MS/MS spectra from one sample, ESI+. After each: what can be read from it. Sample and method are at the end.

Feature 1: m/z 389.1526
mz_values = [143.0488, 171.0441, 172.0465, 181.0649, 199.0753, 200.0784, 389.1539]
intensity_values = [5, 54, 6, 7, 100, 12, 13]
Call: C20H25N2O4S+; most likely C20H24N2O4S as [M+H]+. No structure assigned. Likely class: Naphthalenes. (p = 0.98). Retention time: 241 s.
Peak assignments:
- m/z 389.1539 C20H25N2O4S+ (precursor)
- m/z 199.0753 C13H11O2+
- m/z 181.0649 C13H9O+
- m/z 171.0441 C11H7O2+
- m/z 143.0488 C10H7O+
Ranked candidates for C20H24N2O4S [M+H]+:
- CCOc1ccc2ccccc2c1C(=O)N1CCN(S(=O)(=O)C2CC2)CC1 (48%)
- CCOc1ccc2ccccc2c1C(=O)NCC1NC(C(=O)O)C(C)(C)S1 (18%)
- C=CS(=O)(=O)NCC1CCN(C(=O)c2c(OCC)ccc3ccccc23)C1 (7%)
- other (27%)

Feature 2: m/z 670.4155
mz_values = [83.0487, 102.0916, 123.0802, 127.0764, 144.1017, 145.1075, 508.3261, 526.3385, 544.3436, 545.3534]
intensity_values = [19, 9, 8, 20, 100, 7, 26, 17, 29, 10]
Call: Ion formula C35H60NO11+; adduct and structure open. Likely class: Organooxygen compounds. (p = 0.99). Retention time: 255 s.
Peak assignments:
- m/z 526.3385 C28H48NO8+
- m/z 508.3261 C28H46NO7+
- m/z 144.1017 C7H14NO2+
- m/z 123.0802 C8H11O+
- m/z 102.0916 C5H12NO+
- m/z 83.0487 C5H7O+

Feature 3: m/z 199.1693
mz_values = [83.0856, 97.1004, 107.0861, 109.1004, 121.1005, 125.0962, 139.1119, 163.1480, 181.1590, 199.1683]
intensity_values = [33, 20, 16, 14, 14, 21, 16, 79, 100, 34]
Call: Ion formula C12H23O2+; adduct and structure open. Likely class: Lactones. Possibly formed in the source. (p = 1.00). Retention time: 303 s.
Peak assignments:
- m/z 199.1683 C12H23O2+ (precursor)
- m/z 181.1590 C12H21O+ (loss of H2O)
- m/z 163.1480 C12H19+ (loss of 2 H2O)
- m/z 139.1119 C9H15O+ (loss of C3H8O)
- m/z 125.0962 C8H13O+ (loss of C4H10O)
- m/z 121.1005 C9H13+ (loss of C3H10O2)
- m/z 109.1004 C8H13+ (loss of C4H10O2)
- m/z 107.0861 C8H11+ (loss of C4H12O2)
- m/z 97.1004 C7H13+
- m/z 83.0856 C6H11+

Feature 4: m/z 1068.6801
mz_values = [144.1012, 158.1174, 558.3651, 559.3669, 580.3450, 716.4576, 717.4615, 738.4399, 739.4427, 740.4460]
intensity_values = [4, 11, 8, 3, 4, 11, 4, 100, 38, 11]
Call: No confident match or formula. Retention time: 263 s.

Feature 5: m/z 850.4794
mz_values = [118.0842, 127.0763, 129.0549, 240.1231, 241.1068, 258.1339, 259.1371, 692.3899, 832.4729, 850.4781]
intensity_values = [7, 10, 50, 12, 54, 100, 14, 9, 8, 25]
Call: Unknown. Retention time: 250 s.

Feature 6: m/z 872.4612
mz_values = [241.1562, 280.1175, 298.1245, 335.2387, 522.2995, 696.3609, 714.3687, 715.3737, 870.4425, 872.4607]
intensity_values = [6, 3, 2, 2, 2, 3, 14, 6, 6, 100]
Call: Not annotated. Retention time: 271 s.

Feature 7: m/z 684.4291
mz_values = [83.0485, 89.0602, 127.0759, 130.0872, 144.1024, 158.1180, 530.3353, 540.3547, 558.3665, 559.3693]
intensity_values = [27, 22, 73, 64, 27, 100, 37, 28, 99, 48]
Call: Ion formula C36H62NO11+; adduct and structure open. Likely class: Organooxygen compounds. (p = 0.92). Retention time: 267 s.
Peak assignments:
- m/z 158.1180 C8H16NO2+
- m/z 144.1024 C7H14NO2+
- m/z 127.0759 C7H11O2+
- m/z 89.0602 C4H9O2+
- m/z 83.0485 C5H7O+

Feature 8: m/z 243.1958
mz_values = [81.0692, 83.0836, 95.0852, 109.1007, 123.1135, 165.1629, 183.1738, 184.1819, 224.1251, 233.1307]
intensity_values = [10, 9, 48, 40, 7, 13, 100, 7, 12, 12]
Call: Ion formula C14H27O3+; adduct and structure open. Another ion of the same compound would help confirm this. (p = 0.92). Retention time: 288 s.
Peak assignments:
- m/z 183.1738 C12H23O+ (loss of C2H4O2)
- m/z 165.1629 C12H21+ (loss of C2H6O3)
- m/z 109.1007 C8H13+
- m/z 95.0852 C7H11+
- m/z 81.0692 C6H9+

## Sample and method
Organism: Homo sapiens
MS platform: maXis impact HD
Study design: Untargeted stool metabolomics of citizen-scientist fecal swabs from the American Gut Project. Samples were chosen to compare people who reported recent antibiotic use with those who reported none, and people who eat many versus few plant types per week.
Extract: 90% ethanol-water
Material: stool (fecal swab)
Method: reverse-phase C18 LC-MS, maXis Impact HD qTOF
Dataset: American Gut Phase 1 - Metabolomics
